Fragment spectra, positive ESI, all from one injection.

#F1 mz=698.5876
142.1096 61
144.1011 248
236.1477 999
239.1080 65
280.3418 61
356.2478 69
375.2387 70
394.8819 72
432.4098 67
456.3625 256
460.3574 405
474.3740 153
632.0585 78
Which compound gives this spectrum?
[M+H]+ of DGTS 31:0, C41H79NO7 (rule-based lipid annotation). Observed at 20.0 min.
Peaks:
144.1011 C7H14NO2+
236.1477 C10H22NO5+
474.3740 C26H52NO6+

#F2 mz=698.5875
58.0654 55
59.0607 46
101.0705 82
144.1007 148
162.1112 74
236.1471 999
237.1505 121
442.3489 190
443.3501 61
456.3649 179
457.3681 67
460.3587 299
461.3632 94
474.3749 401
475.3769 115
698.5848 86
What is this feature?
Lipid: DGTS 31:0 (C41H79NO7, [M+H]+). Only the total of carbons and double bonds is known. Observed at 20.0 min.
Peaks:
58.0654 C3H8N+
144.1007 C7H14NO2+
162.1112 C7H16NO3+
236.1471 C10H22NO5+
442.3489 C25H48NO5+
456.3649 C26H50NO5+
460.3587 C25H50NO6+
474.3749 C26H52NO6+
698.5848 precursor

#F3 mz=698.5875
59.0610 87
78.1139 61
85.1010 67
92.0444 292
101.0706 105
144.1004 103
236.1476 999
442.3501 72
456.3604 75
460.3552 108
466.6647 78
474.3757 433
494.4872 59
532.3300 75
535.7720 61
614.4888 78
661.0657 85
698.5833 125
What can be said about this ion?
Level 3: DGTS 31:0 | C41H79NO7 | [M+H]+. Observed at 19.7 min.
Peaks:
85.1010 C6H13+
144.1004 C7H14NO2+
236.1476 C10H22NO5+
442.3501 C25H48NO5+
474.3757 C26H52NO6+
698.5833 precursor

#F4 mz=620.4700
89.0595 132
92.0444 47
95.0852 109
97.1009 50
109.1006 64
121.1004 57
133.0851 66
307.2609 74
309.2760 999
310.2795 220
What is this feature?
C33H66NO9+; most likely C33H62O9 as [M+NH4]+. No structure assigned. (p = 0.95). Observed at 19.6 min.
Ranked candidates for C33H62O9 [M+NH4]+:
CCCCCCCCC=CCCCCCCCC(=O)OCCOCC(OCCO)C1CCC(OCCO)C1OCCO, p=0.11
other, p=0.89
Peaks:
95.0852 C7H11+
97.1009 C7H13+
109.1006 C8H13+
121.1004 C9H13+
307.2609 C20H35O2+
309.2760 C20H37O2+

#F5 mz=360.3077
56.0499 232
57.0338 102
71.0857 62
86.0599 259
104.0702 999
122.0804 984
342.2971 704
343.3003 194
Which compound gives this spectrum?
C20H42NO4+; most likely C20H41NO4 as [M+H]+. No structure assigned. Likely class: Fatty Acyls. (p = 0.85). Observed at 19.1 min.
Ranked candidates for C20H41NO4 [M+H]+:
[2-amino-3-hydroxy-2-(hydroxymethyl)propyl] hexadecanoate, CCCCCCCCCCCCCCCC(=O)OCC(N)(CO)CO, p=0.10
[bis(2-hydroxyethyl)amino] hexadecanoate, CCCCCCCCCCCCCCCC(=O)ON(CCO)CCO, p=0.05
other, p=0.85
Peaks:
56.0499 C3H6N+
57.0338 C3H5O+
71.0857 C5H11+
86.0599 C4H8NO+
104.0702 C4H10NO2+
122.0804 C4H12NO3+
342.2971 C20H40NO3+

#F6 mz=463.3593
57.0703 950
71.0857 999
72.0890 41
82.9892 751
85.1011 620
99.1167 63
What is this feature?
Ion formula C25H51O7+; adduct and structure open. This ion alone may not settle the call. (p = 0.93). Observed at 19.3 min.
Peaks:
57.0703 C4H9+
71.0857 C5H11+
85.1011 C6H13+
99.1167 C7H15+

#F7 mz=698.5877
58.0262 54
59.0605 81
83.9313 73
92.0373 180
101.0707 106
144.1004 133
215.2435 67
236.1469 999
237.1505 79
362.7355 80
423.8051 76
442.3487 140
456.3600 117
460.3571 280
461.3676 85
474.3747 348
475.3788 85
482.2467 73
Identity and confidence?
Fragments are those of a DGTS or DGTA betaine lipid. Mass fits DGTS 31:0, C41H79NO7, as [M+H]+. Observed at 19.8 min.
Peaks:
144.1004 C7H14NO2+
236.1469 C10H22NO5+
442.3487 C25H48NO5+
474.3747 C26H52NO6+

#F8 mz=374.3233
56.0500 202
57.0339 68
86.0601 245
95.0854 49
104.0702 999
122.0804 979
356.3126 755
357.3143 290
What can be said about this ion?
C21H44NO4+; most likely C21H43NO4 as [M+H]+. No structure assigned. Likely class: Fatty Acyls. (p = 0.95). Observed at 19.8 min.
Peaks:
56.0500 C3H6N+
57.0339 C3H5O+
86.0601 C4H8NO+
95.0854 C7H11+
104.0702 C4H10NO2+
122.0804 C4H12NO3+
356.3126 C21H42NO3+

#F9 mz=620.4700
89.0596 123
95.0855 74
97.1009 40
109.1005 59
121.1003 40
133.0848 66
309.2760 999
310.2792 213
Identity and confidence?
C33H66NO9+; most likely C33H62O9 as [M+NH4]+. No structure assigned. (p = 0.95). Observed at 19.4 min.
Ranked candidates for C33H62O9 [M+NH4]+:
CCCCCCCCC=CCCCCCCCC(=O)OCCOCC(OCCO)C1CCC(OCCO)C1OCCO, p=0.11
other, p=0.89
Peaks:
95.0855 C7H11+
97.1009 C7H13+
109.1005 C8H13+
121.1003 C9H13+
309.2760 C20H37O2+

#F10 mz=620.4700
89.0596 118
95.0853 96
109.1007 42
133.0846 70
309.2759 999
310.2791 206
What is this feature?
C33H66NO9+; most likely C33H62O9 as [M+NH4]+. No structure assigned. (p = 0.95). Observed at 19.2 min.
Ranked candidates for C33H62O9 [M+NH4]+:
CCCCCCCCC=CCCCCCCCC(=O)OCCOCC(OCCO)C1CCC(OCCO)C1OCCO, p=0.11
other, p=0.89
Peaks:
95.0853 C7H11+
109.1007 C8H13+
309.2759 C20H37O2+

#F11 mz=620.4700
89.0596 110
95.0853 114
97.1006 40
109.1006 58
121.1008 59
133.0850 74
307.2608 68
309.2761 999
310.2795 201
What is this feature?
C33H66NO9+; most likely C33H62O9 as [M+NH4]+. No structure assigned. (p = 0.95). Observed at 19.8 min.
Ranked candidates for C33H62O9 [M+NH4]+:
CCCCCCCCC=CCCCCCCCC(=O)OCCOCC(OCCO)C1CCC(OCCO)C1OCCO, p=0.11
other, p=0.89
Peaks:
95.0853 C7H11+
97.1006 C7H13+
109.1006 C8H13+
121.1008 C9H13+
307.2608 C20H35O2+
309.2761 C20H37O2+

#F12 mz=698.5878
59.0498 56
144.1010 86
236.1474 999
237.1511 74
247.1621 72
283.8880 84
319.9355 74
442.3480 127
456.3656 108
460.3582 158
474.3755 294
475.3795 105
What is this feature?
DGTS 31:0, C41H79NO7, [M+H]+; DGTS or DGTA betaine lipid by its class-specific fragments. Sum composition; the individual chains are not resolved. Observed at 19.5 min.
Peaks:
59.0498 C3H7O+
144.1010 C7H14NO2+
236.1474 C10H22NO5+
456.3656 C26H50NO5+
474.3755 C26H52NO6+

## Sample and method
Organism: Theonella swinhoei
Acquired on: Q Exactive
Study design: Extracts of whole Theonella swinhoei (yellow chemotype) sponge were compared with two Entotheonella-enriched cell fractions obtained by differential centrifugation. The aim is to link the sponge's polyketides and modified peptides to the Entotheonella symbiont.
Sample metadata: strain: yellow chemotype
Title: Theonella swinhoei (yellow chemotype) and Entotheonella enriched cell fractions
